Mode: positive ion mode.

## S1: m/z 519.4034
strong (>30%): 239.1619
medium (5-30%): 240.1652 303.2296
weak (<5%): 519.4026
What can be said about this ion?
Not annotated. It comes off at 7.4 min.

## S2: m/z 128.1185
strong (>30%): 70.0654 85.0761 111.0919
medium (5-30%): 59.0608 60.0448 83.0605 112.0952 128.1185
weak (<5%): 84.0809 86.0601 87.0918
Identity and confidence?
Composition C6H14N3+; not identified further. (p = 1.00). It comes off at 7.4 min.
Peaks: 59.0608 C2H7N2+ (loss of C4H7N) | 70.0654 C4H8N+ (loss of C2H6N2) | 83.0605 C4H7N2+ (loss of C2H7N) | 85.0761 C4H9N2+ (loss of C2H5N) | 111.0919 C6H11N2+ (loss of NH3) | 128.1185 C6H14N3+ (precursor)
Possible structures for C6H13N3 [M+H]+ (probability): 10% 2-(2-methyl-4,5-dihydroimidazol-1-yl)ethanamine, CC1=NCCN1CCN | 90% not listed

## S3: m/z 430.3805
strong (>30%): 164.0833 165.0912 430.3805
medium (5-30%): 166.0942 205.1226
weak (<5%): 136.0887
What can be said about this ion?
Unknown. It comes off at 7.4 min.

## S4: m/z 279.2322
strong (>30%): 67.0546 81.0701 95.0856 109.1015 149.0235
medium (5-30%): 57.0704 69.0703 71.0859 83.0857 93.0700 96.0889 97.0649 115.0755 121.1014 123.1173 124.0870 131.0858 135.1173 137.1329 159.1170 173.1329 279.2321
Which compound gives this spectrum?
Composition C18H31O2+; not identified further. (p = 1.00). It comes off at 7.4 min.
Peaks: 57.0704 C4H9+ | 67.0546 C5H7+ | 69.0703 C5H9+ | 71.0859 C5H11+ | 81.0701 C6H9+ (loss of C12H22O2) | 83.0857 C6H11+ (loss of C12H20O2) | 93.0700 C7H9+ (loss of C11H22O2) | 95.0856 C7H11+ (loss of C11H20O2) | 97.0649 C6H9O+ (loss of C12H22O) | 109.1015 C8H13+ (loss of C10H18O2) | 115.0755 C6H11O2+ (loss of C12H20) | 121.1014 C9H13+ (loss of C9H18O2) | 123.1173 C9H15+ (loss of C9H16O2) | 131.0858 C10H11+ (loss of C8H20O2) | 135.1173 C10H15+ (loss of C8H16O2) | 137.1329 C10H17+ (loss of C8H14O2) | 279.2321 C18H31O2+ (precursor)

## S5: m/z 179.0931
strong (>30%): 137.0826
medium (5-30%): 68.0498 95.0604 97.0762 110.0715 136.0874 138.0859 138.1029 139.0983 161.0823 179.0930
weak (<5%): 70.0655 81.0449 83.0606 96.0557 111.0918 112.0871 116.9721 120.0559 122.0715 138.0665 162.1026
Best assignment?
Composition C8H11N4O+; not identified further. (p = 0.96). It comes off at 7.4 min.
Peaks: 68.0498 C4H6N+ (loss of C4H5N3O) | 95.0604 C5H7N2+ (loss of C3H4N2O) | 96.0557 C4H6N3+ (loss of C4H5NO) | 97.0762 C5H9N2+ (loss of C3H2N2O) | 110.0715 C5H8N3+ (loss of C3H3NO) | 120.0559 C6H6N3+ (loss of C2H5NO) | 136.0874 C7H10N3+ (loss of HNCO) | 137.0826 C6H9N4+ (loss of C2H2O) | 161.0823 C8H9N4+ (loss of H2O) | 179.0930 C8H11N4O+ (precursor)

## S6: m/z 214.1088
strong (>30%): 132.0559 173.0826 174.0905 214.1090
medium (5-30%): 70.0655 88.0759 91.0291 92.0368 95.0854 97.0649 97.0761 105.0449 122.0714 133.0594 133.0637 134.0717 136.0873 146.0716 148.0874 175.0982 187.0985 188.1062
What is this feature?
Composition C11H12N5+; not identified further. (p = 0.96). It comes off at 7.5 min.
Peaks: 70.0655 C4H8N+ (loss of C7H4N4) | 91.0291 C5H3N2+ (loss of C6H9N3) | 97.0761 C5H9N2+ (loss of C6H3N3) | 105.0449 C6H5N2+ (loss of C5H7N3) | 122.0714 C6H8N3+ (loss of C5H4N2) | 132.0559 C7H6N3+ (loss of C4H6N2) | 133.0637 C7H7N3+• | 134.0717 C7H8N3+ (loss of C4H4N2) | 136.0873 C7H10N3+ (loss of C4H2N2) | 146.0716 C8H8N3+ (loss of C3H4N2) | 148.0874 C8H10N3+ (loss of C3H2N2) | 173.0826 C9H9N4+ (loss of C2H3N) | 174.0905 C9H10N4+• | 175.0982 C9H11N4+ (loss of C2HN) | 187.0985 C10H11N4+ (loss of HCN) | 214.1090 C11H12N5+ (precursor)

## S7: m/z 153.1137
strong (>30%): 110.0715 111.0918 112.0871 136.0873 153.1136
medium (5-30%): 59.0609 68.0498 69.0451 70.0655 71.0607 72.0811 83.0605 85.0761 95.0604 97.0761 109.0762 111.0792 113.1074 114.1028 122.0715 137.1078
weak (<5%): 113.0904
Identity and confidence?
Composition C7H13N4+; not identified further. (p = 1.00). It comes off at 7.5 min.
Peaks: 59.0609 C2H7N2+ (loss of C5H6N2) | 68.0498 C4H6N+ (loss of C3H7N3) | 69.0451 C3H5N2+ (loss of C4H8N2) | 70.0655 C4H8N+ (loss of C3H5N3) | 71.0607 C3H7N2+ (loss of C4H6N2) | 72.0811 C4H10N+ (loss of C3H3N3) | 83.0605 C4H7N2+ (loss of C3H6N2) | 85.0761 C4H9N2+ (loss of C3H4N2) | 95.0604 C5H7N2+ (loss of C2H6N2) | 97.0761 C5H9N2+ (loss of C2H4N2) | 109.0762 C6H9N2+ (loss of CH4N2) | 110.0715 C5H8N3+ (loss of C2H5N) | 111.0918 C6H11N2+ (loss of CH2N2) | 112.0871 C5H10N3+ (loss of C2H3N) | 113.1074 C6H13N2+ (loss of CN2) | 114.1028 C5H12N3+ (loss of C2HN) | 122.0715 C6H8N3+ (loss of CH5N) | 136.0873 C7H10N3+ (loss of NH3) | 153.1136 C7H13N4+ (precursor)

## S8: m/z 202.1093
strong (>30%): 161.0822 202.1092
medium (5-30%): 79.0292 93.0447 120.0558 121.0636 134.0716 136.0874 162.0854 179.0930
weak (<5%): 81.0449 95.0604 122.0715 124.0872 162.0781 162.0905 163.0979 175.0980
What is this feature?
Composition C10H12N5+; not identified further. (p = 0.99). It comes off at 7.5 min.
Peaks: 79.0292 C4H3N2+ (loss of C6H9N3) | 81.0449 C4H5N2+ (loss of C6H7N3) | 93.0447 C5H5N2+ (loss of C5H7N3) | 95.0604 C5H7N2+ (loss of C5H5N3) | 120.0558 C6H6N3+ (loss of C4H6N2) | 134.0716 C7H8N3+ (loss of C3H4N2) | 136.0874 C7H10N3+ (loss of C3H2N2) | 161.0822 C8H9N4+ (loss of C2H3N) | 163.0979 C8H11N4+ (loss of C2HN) | 175.0980 C9H11N4+ (loss of HCN) | 202.1092 C10H12N5+ (precursor)

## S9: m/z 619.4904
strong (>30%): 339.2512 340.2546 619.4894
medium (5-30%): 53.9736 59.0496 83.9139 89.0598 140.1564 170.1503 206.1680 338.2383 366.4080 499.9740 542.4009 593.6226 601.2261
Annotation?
Composition C36H68NaO6+; not identified further. This ion alone may not settle the call. (p = 0.93). It comes off at 7.5 min.
Peaks: 59.0496 C3H7O+ | 339.2512 C18H36NaO4+ | 619.4894 C36H68NaO6+ (precursor)

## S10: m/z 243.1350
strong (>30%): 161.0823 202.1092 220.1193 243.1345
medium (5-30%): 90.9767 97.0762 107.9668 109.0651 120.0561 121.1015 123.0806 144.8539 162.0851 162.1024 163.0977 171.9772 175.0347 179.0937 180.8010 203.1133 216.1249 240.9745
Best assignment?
Composition C12H15N6+; not identified further. This ion alone may not settle the call. (p = 0.95). It comes off at 7.5 min.
Peaks: 97.0762 C5H9N2+ (loss of C7H6N4) | 120.0561 C6H6N3+ (loss of C6H9N3) | 161.0823 C8H9N4+ (loss of C4H6N2) | 162.1024 C9H12N3+ (loss of C3H3N3) | 163.0977 C8H11N4+ (loss of C4H4N2) | 202.1092 C10H12N5+ (loss of C2H3N) | 216.1249 C11H14N5+ (loss of HCN) | 243.1345 C12H15N6+ (precursor)

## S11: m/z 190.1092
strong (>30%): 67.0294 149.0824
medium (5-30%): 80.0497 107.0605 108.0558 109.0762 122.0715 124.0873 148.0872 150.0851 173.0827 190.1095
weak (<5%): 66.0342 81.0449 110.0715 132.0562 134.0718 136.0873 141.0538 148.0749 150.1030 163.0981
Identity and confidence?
Composition C9H12N5+; not identified further. (p = 0.99). It comes off at 7.5 min.
Peaks: 67.0294 C3H3N2+ (loss of C6H9N3) | 80.0497 C5H6N+ (loss of C4H6N4) | 81.0449 C4H5N2+ (loss of C5H7N3) | 107.0605 C6H7N2+ (loss of C3H5N3) | 108.0558 C5H6N3+ (loss of C4H6N2) | 109.0762 C6H9N2+ (loss of C3H3N3) | 110.0715 C5H8N3+ (loss of C4H4N2) | 122.0715 C6H8N3+ (loss of C3H4N2) | 124.0873 C6H10N3+ (loss of C3H2N2) | 148.0872 C8H10N3+ (loss of CH2N2) | 149.0824 C7H9N4+ (loss of C2H3N) | 150.1030 C8H12N3+ (loss of CN2) | 173.0827 C9H9N4+ (loss of NH3) | 190.1095 C9H12N5+ (precursor)

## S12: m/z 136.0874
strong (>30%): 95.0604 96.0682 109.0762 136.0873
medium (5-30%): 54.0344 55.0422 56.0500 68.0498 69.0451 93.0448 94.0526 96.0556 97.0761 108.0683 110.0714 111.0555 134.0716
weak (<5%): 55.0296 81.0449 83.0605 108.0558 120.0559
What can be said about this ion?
Composition C7H10N3+; not identified further. (p = 0.94). It comes off at 7.5 min.
Peaks: 54.0344 C3H4N+ (loss of C4H6N2) | 55.0296 C2H3N2+ (loss of C5H7N) | 56.0500 C3H6N+ (loss of C4H4N2) | 68.0498 C4H6N+ (loss of C3H4N2) | 69.0451 C3H5N2+ (loss of C4H5N) | 81.0449 C4H5N2+ (loss of C3H5N) | 83.0605 C4H7N2+ (loss of C3H3N) | 93.0448 C5H5N2+ (loss of C2H5N) | 94.0526 C5H6N2+• | 95.0604 C5H7N2+ (loss of C2H3N) | 96.0556 C4H6N3+ (loss of C3H4) | 97.0761 C5H9N2+ (loss of C2HN) | 108.0558 C5H6N3+ (loss of C2H4) | 108.0683 C6H8N2+• | 109.0762 C6H9N2+ (loss of HCN) | 110.0714 C5H8N3+ (loss of C2H2) | 120.0559 C6H6N3+ (loss of CH4) | 136.0873 C7H10N3+ (precursor)

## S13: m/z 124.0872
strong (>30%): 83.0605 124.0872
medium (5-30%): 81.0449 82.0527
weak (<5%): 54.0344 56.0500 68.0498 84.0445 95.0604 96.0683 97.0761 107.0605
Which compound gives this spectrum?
Composition C6H10N3+; not identified further. (p = 1.00). It comes off at 7.6 min.
Peaks: 54.0344 C3H4N+ (loss of C3H6N2) | 56.0500 C3H6N+ (loss of C3H4N2) | 68.0498 C4H6N+ (loss of C2H4N2) | 81.0449 C4H5N2+ (loss of C2H5N) | 83.0605 C4H7N2+ (loss of C2H3N) | 95.0604 C5H7N2+ (loss of CH3N) | 97.0761 C5H9N2+ (loss of HCN) | 107.0605 C6H7N2+ (loss of NH3) | 124.0872 C6H10N3+ (precursor)

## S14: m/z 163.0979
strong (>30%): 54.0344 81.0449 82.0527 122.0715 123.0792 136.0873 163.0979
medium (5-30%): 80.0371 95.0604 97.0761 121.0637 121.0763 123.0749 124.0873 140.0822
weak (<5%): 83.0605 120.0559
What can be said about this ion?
Composition C8H11N4+; not identified further. (p = 1.00). It comes off at 7.6 min.
Peaks: 54.0344 C3H4N+ (loss of C5H7N3) | 81.0449 C4H5N2+ (loss of C4H6N2) | 95.0604 C5H7N2+ (loss of C3H4N2) | 97.0761 C5H9N2+ (loss of C3H2N2) | 121.0763 C7H9N2+ (loss of CH2N2) | 122.0715 C6H8N3+ (loss of C2H3N) | 123.0792 C6H9N3+• | 124.0873 C6H10N3+ (loss of C2HN) | 136.0873 C7H10N3+ (loss of HCN) | 163.0979 C8H11N4+ (precursor)

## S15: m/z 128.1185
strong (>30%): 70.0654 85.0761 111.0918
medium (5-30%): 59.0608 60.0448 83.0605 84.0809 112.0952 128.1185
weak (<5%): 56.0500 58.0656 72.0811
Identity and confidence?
Composition C6H14N3+; not identified further. (p = 1.00). It comes off at 7.6 min.
Peaks: 59.0608 C2H7N2+ (loss of C4H7N) | 70.0654 C4H8N+ (loss of C2H6N2) | 83.0605 C4H7N2+ (loss of C2H7N) | 84.0809 C5H10N+ (loss of CH4N2) | 85.0761 C4H9N2+ (loss of C2H5N) | 111.0918 C6H11N2+ (loss of NH3) | 128.1185 C6H14N3+ (precursor)
Possible structures for C6H13N3 [M+H]+ (probability): 10% 2-(2-methyl-4,5-dihydroimidazol-1-yl)ethanamine, CC1=NCCN1CCN | 90% not listed

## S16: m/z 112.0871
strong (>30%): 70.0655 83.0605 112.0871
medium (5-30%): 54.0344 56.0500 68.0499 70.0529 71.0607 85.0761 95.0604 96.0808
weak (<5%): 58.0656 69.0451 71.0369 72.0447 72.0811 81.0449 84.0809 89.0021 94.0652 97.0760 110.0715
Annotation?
Composition C5H10N3+; not identified further. (p = 1.00). It comes off at 7.6 min.
Peaks: 54.0344 C3H4N+ (loss of C2H6N2) | 56.0500 C3H6N+ (loss of C2H4N2) | 58.0656 C3H8N+ (loss of C2H2N2) | 68.0499 C4H6N+ (loss of CH4N2) | 69.0451 C3H5N2+ (loss of C2H5N) | 70.0655 C4H8N+ (loss of CH2N2) | 71.0607 C3H7N2+ (loss of C2H3N) | 72.0811 C4H10N+ (loss of CN2) | 83.0605 C4H7N2+ (loss of CH3N) | 85.0761 C4H9N2+ (loss of HCN) | 95.0604 C5H7N2+ (loss of NH3) | 112.0871 C5H10N3+ (precursor)

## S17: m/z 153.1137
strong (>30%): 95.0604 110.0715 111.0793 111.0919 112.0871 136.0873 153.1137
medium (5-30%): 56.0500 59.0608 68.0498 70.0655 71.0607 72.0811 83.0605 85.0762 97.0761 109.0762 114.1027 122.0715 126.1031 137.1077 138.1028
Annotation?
Composition C7H13N4+; not identified further. (p = 1.00). It comes off at 7.7 min.
Peaks: 56.0500 C3H6N+ (loss of C4H7N3) | 59.0608 C2H7N2+ (loss of C5H6N2) | 68.0498 C4H6N+ (loss of C3H7N3) | 70.0655 C4H8N+ (loss of C3H5N3) | 71.0607 C3H7N2+ (loss of C4H6N2) | 72.0811 C4H10N+ (loss of C3H3N3) | 83.0605 C4H7N2+ (loss of C3H6N2) | 85.0762 C4H9N2+ (loss of C3H4N2) | 95.0604 C5H7N2+ (loss of C2H6N2) | 97.0761 C5H9N2+ (loss of C2H4N2) | 109.0762 C6H9N2+ (loss of CH4N2) | 110.0715 C5H8N3+ (loss of C2H5N) | 111.0919 C6H11N2+ (loss of CH2N2) | 112.0871 C5H10N3+ (loss of C2H3N) | 114.1027 C5H12N3+ (loss of C2HN) | 122.0715 C6H8N3+ (loss of CH5N) | 126.1031 C6H12N3+ (loss of HCN) | 136.0873 C7H10N3+ (loss of NH3) | 153.1137 C7H13N4+ (precursor)

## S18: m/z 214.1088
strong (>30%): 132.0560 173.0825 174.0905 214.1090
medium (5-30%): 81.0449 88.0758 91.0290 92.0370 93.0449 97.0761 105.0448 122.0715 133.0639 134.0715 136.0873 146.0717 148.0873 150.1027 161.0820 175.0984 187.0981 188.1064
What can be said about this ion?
Composition C11H12N5+; not identified further. (p = 0.96). It comes off at 7.7 min.
Peaks: 81.0449 C4H5N2+ (loss of C7H7N3) | 91.0290 C5H3N2+ (loss of C6H9N3) | 92.0370 C5H4N2+• | 93.0449 C5H5N2+ (loss of C6H7N3) | 97.0761 C5H9N2+ (loss of C6H3N3) | 105.0448 C6H5N2+ (loss of C5H7N3) | 122.0715 C6H8N3+ (loss of C5H4N2) | 132.0560 C7H6N3+ (loss of C4H6N2) | 133.0639 C7H7N3+• | 134.0715 C7H8N3+ (loss of C4H4N2) | 136.0873 C7H10N3+ (loss of C4H2N2) | 146.0717 C8H8N3+ (loss of C3H4N2) | 148.0873 C8H10N3+ (loss of C3H2N2) | 161.0820 C8H9N4+ (loss of C3H3N) | 173.0825 C9H9N4+ (loss of C2H3N) | 174.0905 C9H10N4+• | 175.0984 C9H11N4+ (loss of C2HN) | 187.0981 C10H11N4+ (loss of HCN) | 188.1064 C10H12N4+• | 214.1090 C11H12N5+ (precursor)

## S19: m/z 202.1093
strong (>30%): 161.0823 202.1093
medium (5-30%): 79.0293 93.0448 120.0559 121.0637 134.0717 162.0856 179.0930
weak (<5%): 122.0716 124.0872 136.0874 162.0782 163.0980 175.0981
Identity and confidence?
Composition C10H12N5+; not identified further. (p = 0.99). It comes off at 7.7 min.
Peaks: 79.0293 C4H3N2+ (loss of C6H9N3) | 93.0448 C5H5N2+ (loss of C5H7N3) | 120.0559 C6H6N3+ (loss of C4H6N2) | 122.0716 C6H8N3+ (loss of C4H4N2) | 134.0717 C7H8N3+ (loss of C3H4N2) | 161.0823 C8H9N4+ (loss of C2H3N) | 175.0981 C9H11N4+ (loss of HCN) | 202.1093 C10H12N5+ (precursor)

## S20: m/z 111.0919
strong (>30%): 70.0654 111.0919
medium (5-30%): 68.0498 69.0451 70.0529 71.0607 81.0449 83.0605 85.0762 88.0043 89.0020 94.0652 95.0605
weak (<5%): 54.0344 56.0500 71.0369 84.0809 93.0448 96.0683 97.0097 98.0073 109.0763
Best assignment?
Composition C6H11N2+; not identified further. (p = 1.00). It comes off at 7.7 min.
Peaks: 54.0344 C3H4N+ (loss of C3H7N) | 56.0500 C3H6N+ (loss of C3H5N) | 68.0498 C4H6N+ (loss of C2H5N) | 69.0451 C3H5N2+ (loss of C3H6) | 70.0654 C4H8N+ (loss of C2H3N) | 71.0607 C3H7N2+ (loss of C3H4) | 81.0449 C4H5N2+ (loss of C2H6) | 83.0605 C4H7N2+ (loss of C2H4) | 84.0809 C5H10N+ (loss of HCN) | 85.0762 C4H9N2+ (loss of C2H2) | 94.0652 C6H8N+ (loss of NH3) | 95.0605 C5H7N2+ (loss of CH4) | 111.0919 C6H11N2+ (precursor)

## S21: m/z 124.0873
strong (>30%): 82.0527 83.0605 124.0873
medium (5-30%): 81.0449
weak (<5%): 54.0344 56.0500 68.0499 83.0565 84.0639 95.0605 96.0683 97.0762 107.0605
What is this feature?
Composition C6H10N3+; not identified further. (p = 1.00). It comes off at 7.7 min.
Peaks: 54.0344 C3H4N+ (loss of C3H6N2) | 56.0500 C3H6N+ (loss of C3H4N2) | 68.0499 C4H6N+ (loss of C2H4N2) | 81.0449 C4H5N2+ (loss of C2H5N) | 83.0605 C4H7N2+ (loss of C2H3N) | 95.0605 C5H7N2+ (loss of CH3N) | 97.0762 C5H9N2+ (loss of HCN) | 107.0605 C6H7N2+ (loss of NH3) | 124.0873 C6H10N3+ (precursor)

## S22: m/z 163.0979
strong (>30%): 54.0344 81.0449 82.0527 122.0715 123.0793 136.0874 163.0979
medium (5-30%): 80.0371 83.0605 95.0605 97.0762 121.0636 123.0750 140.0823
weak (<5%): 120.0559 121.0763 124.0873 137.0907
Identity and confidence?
Composition C8H11N4+; not identified further. (p = 1.00). It comes off at 7.7 min.
Peaks: 54.0344 C3H4N+ (loss of C5H7N3) | 81.0449 C4H5N2+ (loss of C4H6N2) | 83.0605 C4H7N2+ (loss of C4H4N2) | 95.0605 C5H7N2+ (loss of C3H4N2) | 97.0762 C5H9N2+ (loss of C3H2N2) | 121.0763 C7H9N2+ (loss of CH2N2) | 122.0715 C6H8N3+ (loss of C2H3N) | 123.0793 C6H9N3+• | 124.0873 C6H10N3+ (loss of C2HN) | 136.0874 C7H10N3+ (loss of HCN) | 163.0979 C8H11N4+ (precursor)

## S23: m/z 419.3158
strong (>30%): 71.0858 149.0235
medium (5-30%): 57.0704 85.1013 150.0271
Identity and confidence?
Formula only (level 4): C26H42O4, [M+H]+. It comes off at 7.8 min.
Peaks: 57.0704 C4H9+ | 71.0858 C5H11+ | 85.1013 C6H13+ | 149.0235 C8H5O3+

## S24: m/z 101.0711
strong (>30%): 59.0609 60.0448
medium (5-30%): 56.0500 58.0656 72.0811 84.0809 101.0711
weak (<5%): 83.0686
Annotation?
Composition C4H9N2O+; not identified further. (p = 1.00). It comes off at 7.8 min.
Peaks: 56.0500 C3H6N+ (loss of CH3NO) | 58.0656 C3H8N+ (loss of HNCO) | 59.0609 C2H7N2+ (loss of C2H2O) | 60.0448 C2H6NO+ (loss of C2H3N) | 101.0711 C4H9N2O+ (precursor)

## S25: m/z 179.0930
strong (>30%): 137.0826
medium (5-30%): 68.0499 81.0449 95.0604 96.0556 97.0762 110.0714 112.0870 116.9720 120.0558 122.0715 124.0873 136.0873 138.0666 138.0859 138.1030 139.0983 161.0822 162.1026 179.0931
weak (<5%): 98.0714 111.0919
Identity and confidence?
Composition C8H11N4O+; not identified further. (p = 0.96). It comes off at 7.8 min.
Peaks: 68.0499 C4H6N+ (loss of C4H5N3O) | 81.0449 C4H5N2+ (loss of C4H6N2O) | 95.0604 C5H7N2+ (loss of C3H4N2O) | 96.0556 C4H6N3+ (loss of C4H5NO) | 97.0762 C5H9N2+ (loss of C3H2N2O) | 98.0714 C4H8N3+ (loss of C4H3NO) | 110.0714 C5H8N3+ (loss of C3H3NO) | 111.0919 C6H11N2+ (loss of C2N2O) | 112.0870 C5H10N3+ (loss of C3HNO) | 120.0558 C6H6N3+ (loss of C2H5NO) | 122.0715 C6H8N3+ (loss of C2H3NO) | 124.0873 C6H10N3+ (loss of C2HNO) | 136.0873 C7H10N3+ (loss of HNCO) | 137.0826 C6H9N4+ (loss of C2H2O) | 138.0666 C6H8N3O+ (loss of C2H3N) | 161.0822 C8H9N4+ (loss of H2O) | 179.0931 C8H11N4O+ (precursor)

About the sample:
Species: Homo sapiens
Mass spectrometer: Q Exactive
Study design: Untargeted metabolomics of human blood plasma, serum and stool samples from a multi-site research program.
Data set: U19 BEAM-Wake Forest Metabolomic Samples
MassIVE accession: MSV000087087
